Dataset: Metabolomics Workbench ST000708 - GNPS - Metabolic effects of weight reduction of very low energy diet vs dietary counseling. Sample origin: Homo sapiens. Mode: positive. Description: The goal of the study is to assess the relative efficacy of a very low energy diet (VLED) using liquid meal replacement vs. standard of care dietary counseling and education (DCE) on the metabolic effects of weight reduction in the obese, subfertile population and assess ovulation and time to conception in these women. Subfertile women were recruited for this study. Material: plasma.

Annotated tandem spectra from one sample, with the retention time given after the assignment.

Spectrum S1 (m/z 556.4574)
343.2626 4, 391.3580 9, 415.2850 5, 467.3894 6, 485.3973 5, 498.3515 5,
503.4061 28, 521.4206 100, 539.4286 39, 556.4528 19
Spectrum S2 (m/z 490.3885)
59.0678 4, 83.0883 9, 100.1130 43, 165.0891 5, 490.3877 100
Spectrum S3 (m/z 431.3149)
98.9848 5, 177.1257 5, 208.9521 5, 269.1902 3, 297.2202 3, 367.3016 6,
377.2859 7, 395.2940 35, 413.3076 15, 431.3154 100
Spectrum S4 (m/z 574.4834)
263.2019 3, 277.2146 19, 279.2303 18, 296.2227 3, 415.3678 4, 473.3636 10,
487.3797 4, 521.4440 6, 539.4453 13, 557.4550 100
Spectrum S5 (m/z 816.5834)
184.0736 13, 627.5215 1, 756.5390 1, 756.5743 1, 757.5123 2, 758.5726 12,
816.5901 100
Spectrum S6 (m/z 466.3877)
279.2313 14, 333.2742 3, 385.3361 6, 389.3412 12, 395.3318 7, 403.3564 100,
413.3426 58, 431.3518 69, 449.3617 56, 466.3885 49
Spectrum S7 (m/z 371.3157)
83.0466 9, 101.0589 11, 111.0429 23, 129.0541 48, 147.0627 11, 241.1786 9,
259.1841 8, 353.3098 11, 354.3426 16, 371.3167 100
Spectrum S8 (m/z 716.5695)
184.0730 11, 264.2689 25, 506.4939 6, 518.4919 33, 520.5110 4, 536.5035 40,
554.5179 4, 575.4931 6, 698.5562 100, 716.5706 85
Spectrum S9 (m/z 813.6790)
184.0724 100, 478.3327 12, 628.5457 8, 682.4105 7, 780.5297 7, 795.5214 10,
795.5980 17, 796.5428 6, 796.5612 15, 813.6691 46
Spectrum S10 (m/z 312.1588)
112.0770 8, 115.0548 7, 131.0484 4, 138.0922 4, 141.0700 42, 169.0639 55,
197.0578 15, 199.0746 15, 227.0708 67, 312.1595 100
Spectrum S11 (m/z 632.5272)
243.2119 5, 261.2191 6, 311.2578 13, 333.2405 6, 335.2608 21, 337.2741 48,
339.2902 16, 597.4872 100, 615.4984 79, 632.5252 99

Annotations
S1 (556.4574): Best ion formula, uncertain: C32H62NO6+. Retention time: 1.5 min.
Assigned peaks: 556.4528 C32H62NO6+ (precursor); 539.4286 C32H59O6+ (loss of NH3); 521.4206 C32H57O5+ (loss of H2O + NH3); 503.4061 C32H55O4+ (loss of 2 H2O + NH3); 485.3973 C32H53O3+ (loss of H9NO3); 467.3894 C32H51O2+ (loss of H11NO4); 391.3580 C26H47O2+
Structure candidates for C32H58O6 [M+NH4]+, most likely first: 34% 13,20-dioxodotriacontanedioic acid, O=C(O)CCCCCCCCCCCC(=O)CCCCCCC(=O)CCCCCCCCCCCC(=O)O; 66% not listed
S2 (490.3885): Ion formula C30H52NO4+; adduct and structure open. Retention time: 5.5 min.
Assigned peaks: 490.3877 C30H52NO4+ (precursor); 100.1130 C6H14N+
S3 (431.3149): Level 3: C27H42O4 | [M+H]+ | CC(CCCC(C)C1CCC2C3C(O)CC4=CC(=O)CCC4(C)C3CCC12C)C(=O)O or isomer. Retention time: 0.7 min.
Assigned peaks: 431.3154 C27H43O4+ (precursor); 413.3076 C27H41O3+ (loss of H2O); 395.2940 C27H39O2+ (loss of 2 H2O); 377.2859 C27H37O+ (loss of 3 H2O); 367.3016 C26H39O+ (loss of CH2O2 + H2O); 297.2202 C21H29O+; 269.1902 C19H25O+
S4 (574.4834): Ion formula C36H64NO4+; adduct and structure open. Retention time: 3.4 min.
Assigned peaks: 557.4550 C36H61O4+ (loss of NH3); 539.4453 C36H59O3+ (loss of H2O + NH3); 473.3636 C30H49O4+; 279.2303 C18H31O2+; 277.2146 C18H29O2+
S5 (816.5834): Ion C48H83NO7P+, likely [M+H]+ of C48H82NO7P; structure open. Retention time: 6.6 min.
Assigned peaks: 816.5901 C48H83NO7P+ (precursor); 757.5123 C45H74O7P+ (loss of C3H9N); 184.0736 C5H15NO4P+
S6 (466.3877): Ion formula C28H52NO4+; adduct and structure open. Retention time: 1.9 min.
Assigned peaks: 466.3885 C28H52NO4+ (precursor); 449.3617 C28H49O4+ (loss of NH3); 431.3518 C28H47O3+ (loss of H2O + NH3); 413.3426 C28H45O2+ (loss of 2 H2O + NH3); 403.3564 C27H47O2+ (loss of CH5NO2); 395.3318 C28H43O+ (loss of H9NO3); 389.3412 C26H45O2+ (loss of C2H7NO2); 279.2313 C18H31O2+
S7 (371.3157): Ion formula C22H43O4+; adduct and structure open. Retention time: 3.4 min.
Assigned peaks: 371.3167 C22H43O4+ (precursor); 241.1786 C14H25O3+; 129.0541 C6H9O3+; 111.0429 C6H7O2+; 101.0589 C5H9O2+
S8 (716.5695): Ion C40H78NO9+, likely [M+H]+ of C40H77NO9; structure open. Retention time: 5.9 min.
Assigned peaks: 716.5706 C40H78NO9+ (precursor); 698.5562 C40H76NO8+ (loss of H2O); 536.5035 C34H66NO3+; 520.5110 C34H66NO2+; 518.4919 C34H64NO2+; 506.4939 C33H64NO2+; 264.2689 C18H34N+; 184.0730 C9H12O4+•
S9 (813.6790): sphingomyelin; SM 42:2;O2; C47H93N2O6P; [M+H]+. Sum composition; the individual chains are not resolved. Retention time: 6.2 min.
Assigned peaks: 628.5457 C37H75NO4P+; 184.0724 C5H15NO4P+
S10 (312.1588): Ion formula C19H22NO3+; adduct and structure open. Class: Benzodioxoles. Retention time: 0.7 min.
Assigned peaks: 312.1595 C19H22NO3+ (precursor); 227.0708 C14H11O3+ (loss of C5H11N); 199.0746 C13H11O2+; 169.0639 C12H9O+; 141.0700 C11H9+; 138.0922 C8H12NO+; 131.0484 C9H7O+; 115.0548 C9H7+
S11 (632.5272): Ion formula C39H70NO5+; adduct and structure open. Retention time: 7.0 min.
Assigned peaks: 632.5252 C39H70NO5+ (precursor); 615.4984 C39H67O5+ (loss of NH3); 597.4872 C39H65O4+ (loss of H2O + NH3); 339.2902 C21H39O3+; 337.2741 C21H37O3+; 335.2608 C24H33N+•; 333.2405 C21H33O3+; 311.2578 C19H35O3+; 243.2119 C18H27+
